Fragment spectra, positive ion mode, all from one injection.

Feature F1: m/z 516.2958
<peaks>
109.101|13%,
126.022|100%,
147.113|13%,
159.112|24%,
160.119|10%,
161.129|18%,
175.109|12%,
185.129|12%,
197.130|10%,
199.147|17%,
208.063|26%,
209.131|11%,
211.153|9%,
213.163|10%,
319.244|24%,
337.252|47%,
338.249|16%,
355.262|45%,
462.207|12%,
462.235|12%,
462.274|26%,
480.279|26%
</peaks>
Ion C26H46NO7S+, likely [M+H]+ of C26H45NO7S; structure open. Retention 4.1 min.
Annotated peaks: m/z 480.279 C26H42NO5S+ loss of 2 H2O | m/z 355.262 C24H35O2+ | m/z 213.163 C16H21+ | m/z 209.131 C16H17+ | m/z 208.063 C7H14NO4S+ | m/z 199.147 C15H19+ | m/z 126.022 C2H8NO3S+ | m/z 109.101 C8H13+
Structure candidates for C26H45NO7S [M+H]+, most likely first: taurohyocholic acid, CC(CCC(=O)NCCS(=O)(=O)O)C1CCC2C3C(O)C(O)C4CC(O)CCC4(C)C3CCC12C, p=0.30 | CC(CCC(=O)NCCS(=O)(=O)O)C1CCC2C3(O)CCC4CC(O)CCC4(C)C3CC(O)C12C, p=0.05 | CC(CCC(=O)NCCS(=O)(=O)O)C1CCC2C3CC(O)C4CC(O)CCC4(C)C3CC(O)C12C, p=0.03 | not listed, p=0.62

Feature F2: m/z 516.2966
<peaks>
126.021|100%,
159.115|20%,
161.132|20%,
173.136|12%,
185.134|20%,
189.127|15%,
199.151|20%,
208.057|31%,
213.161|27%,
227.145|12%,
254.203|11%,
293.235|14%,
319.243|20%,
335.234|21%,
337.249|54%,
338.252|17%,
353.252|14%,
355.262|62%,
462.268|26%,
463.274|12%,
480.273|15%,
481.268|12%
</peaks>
The ion is C26H46NO7S+. Retention 4.2 min.
Annotated peaks: m/z 480.273 C26H42NO5S+ loss of 2 H2O | m/z 462.268 C26H40NO4S+ loss of 3 H2O | m/z 355.262 C24H35O2+ | m/z 337.249 C24H33O+ | m/z 335.234 C24H31O+ | m/z 199.151 C12H23S+ | m/z 189.127 C13H17O+ | m/z 185.134 C14H17+ | m/z 173.136 C10H21S+ | m/z 161.132 C12H17+ | m/z 126.021 C2H8NO3S+

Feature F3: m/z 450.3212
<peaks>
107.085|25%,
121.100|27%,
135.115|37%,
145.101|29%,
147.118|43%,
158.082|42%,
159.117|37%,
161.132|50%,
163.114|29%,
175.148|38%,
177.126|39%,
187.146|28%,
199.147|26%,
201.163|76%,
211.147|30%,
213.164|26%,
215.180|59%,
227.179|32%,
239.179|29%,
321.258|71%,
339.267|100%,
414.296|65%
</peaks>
Glycoursodeoxycholic acid, C26H43NO5, [M+H]+, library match (level 2). SMILES CC(CCC(=O)NCC(=O)O)C1CCC2C3C(O)CC4CC(O)CCC4(C)C3CCC12C Alternative with the same formula: glycodeoxycholic acid (CC(CCC(=O)NCC(=O)O)C1CCC2C3CCC4CC(O)CCC4(C)C3CC(O)C12C). Retention 4.6 min.
Annotated peaks: m/z 414.296 C26H40NO3+ loss of 2 H2O | m/z 339.267 C24H35O+ | m/z 321.258 C24H33+ | m/z 239.179 C18H23+ | m/z 227.179 C17H23+ | m/z 215.180 C16H23+ | m/z 213.164 C16H21+ | m/z 211.147 C16H19+ | m/z 201.163 C15H21+ | m/z 199.147 C15H19+ | m/z 177.126 C12H17O+ | m/z 175.148 C13H19+ | m/z 161.132 C12H17+ | m/z 159.117 C12H15+ | m/z 158.082 C7H12NO3+ | m/z 147.118 C11H15+ | m/z 145.101 C11H13+ | m/z 121.100 C9H13+ | m/z 107.085 C8H11+

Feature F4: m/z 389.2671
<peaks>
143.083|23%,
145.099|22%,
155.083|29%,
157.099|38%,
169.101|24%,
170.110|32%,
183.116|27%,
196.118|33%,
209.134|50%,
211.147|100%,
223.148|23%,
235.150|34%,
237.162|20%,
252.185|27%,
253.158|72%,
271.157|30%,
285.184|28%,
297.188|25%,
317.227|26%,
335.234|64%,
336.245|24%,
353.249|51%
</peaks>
The ion is C24H37O4+. Retention 4.6 min.
Annotated peaks: m/z 353.249 C24H33O2+ loss of 2 H2O | m/z 335.234 C24H31O+ loss of 3 H2O | m/z 317.227 C24H29+ loss of H8O4 | m/z 285.184 C19H25O2+ | m/z 211.147 C16H19+ | m/z 209.134 C16H17+ | m/z 183.116 C14H15+ | m/z 169.101 C13H13+
Structure candidates, most likely first: 3alpha,12alpha-Dihydroxy-5beta-chola-7,14-dien-24-oic Acid, CC(CCC(=O)O)C1CC=C2C3=CCC4CC(O)CCC4(C)C3CC(O)C21C as [M+H]+, p=0.06 | 7-Ketodeoxycholic acid, CC(CCC(=O)O)C1CCC2C3C(=O)CC4CC(O)CCC4(C)C3CC(O)C12C as [M+H-H2O]+, p=0.05 | not listed, p=0.89

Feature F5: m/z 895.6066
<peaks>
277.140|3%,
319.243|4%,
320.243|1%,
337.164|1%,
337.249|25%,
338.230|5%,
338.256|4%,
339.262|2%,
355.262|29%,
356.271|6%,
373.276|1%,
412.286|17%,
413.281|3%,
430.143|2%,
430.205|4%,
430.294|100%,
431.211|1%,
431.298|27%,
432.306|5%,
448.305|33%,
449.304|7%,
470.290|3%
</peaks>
The ion is C52H83N2O10+. Retention 4.8 min.
Annotated peaks: m/z 448.305 C26H42NO5+ | m/z 430.294 C26H40NO4+ | m/z 412.286 C26H38NO3+ | m/z 355.262 C24H35O2+ | m/z 338.230 C19H32NO4+ | m/z 319.243 C24H31+

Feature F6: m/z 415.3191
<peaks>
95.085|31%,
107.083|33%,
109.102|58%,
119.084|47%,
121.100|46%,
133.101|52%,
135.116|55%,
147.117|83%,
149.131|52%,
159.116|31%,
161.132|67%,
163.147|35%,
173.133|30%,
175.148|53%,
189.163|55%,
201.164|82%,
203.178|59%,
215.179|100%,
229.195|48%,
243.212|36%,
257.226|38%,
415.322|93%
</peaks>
The ion is C27H43O3+. Likely class: Steroids and steroid derivatives. Retention 5.1 min.
Annotated peaks: m/z 415.322 precursor | m/z 257.226 C19H29+ | m/z 243.212 C18H27+ | m/z 229.195 C17H25+ | m/z 215.179 C16H23+ | m/z 203.178 C15H23+ | m/z 201.164 C15H21+ | m/z 189.163 C14H21+ | m/z 175.148 C13H19+ | m/z 173.133 C13H17+ | m/z 163.147 C12H19+ | m/z 161.132 C12H17+ | m/z 159.116 C12H15+ | m/z 149.131 C11H17+ | m/z 147.117 C11H15+ | m/z 135.116 C10H15+ | m/z 133.101 C10H13+ | m/z 121.100 C9H13+ | m/z 119.084 C9H11+ | m/z 109.102 C8H13+ | m/z 95.085 C7H11+

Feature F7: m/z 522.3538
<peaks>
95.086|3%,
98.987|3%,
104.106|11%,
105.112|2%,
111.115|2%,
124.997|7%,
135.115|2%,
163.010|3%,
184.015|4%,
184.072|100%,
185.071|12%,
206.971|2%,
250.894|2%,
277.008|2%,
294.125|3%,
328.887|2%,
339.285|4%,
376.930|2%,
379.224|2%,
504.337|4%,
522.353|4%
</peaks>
lysophosphatidylcholine; LPC 18:1; C26H52NO7P; [M+H]+. Retention 6.0 min.
Annotated peaks: m/z 522.353 precursor | m/z 184.072 C5H15NO4P+ | m/z 184.015 C7H7NO3P+ | m/z 104.106 C5H14NO+

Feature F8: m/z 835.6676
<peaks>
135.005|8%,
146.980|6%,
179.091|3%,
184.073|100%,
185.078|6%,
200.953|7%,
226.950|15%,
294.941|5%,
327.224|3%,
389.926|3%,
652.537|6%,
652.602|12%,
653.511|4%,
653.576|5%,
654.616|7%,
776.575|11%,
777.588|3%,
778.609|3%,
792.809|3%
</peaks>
The ion is C47H93N2NaO6P+. Retention 8.0 min.

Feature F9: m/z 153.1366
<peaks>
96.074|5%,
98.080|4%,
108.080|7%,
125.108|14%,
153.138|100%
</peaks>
The ion is C9H17N2+. Retention 9.6 min.
Annotated peaks: m/z 153.138 precursor | m/z 125.108 C7H13N2+ loss of C2H4 | m/z 108.080 C7H10N+ loss of C2H7N

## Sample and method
Source given for the study: animalia
Instrument: maXis
Preparation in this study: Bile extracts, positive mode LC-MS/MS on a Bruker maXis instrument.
Material: bile
Method: positive mode LC-MS/MS, maXis
Title: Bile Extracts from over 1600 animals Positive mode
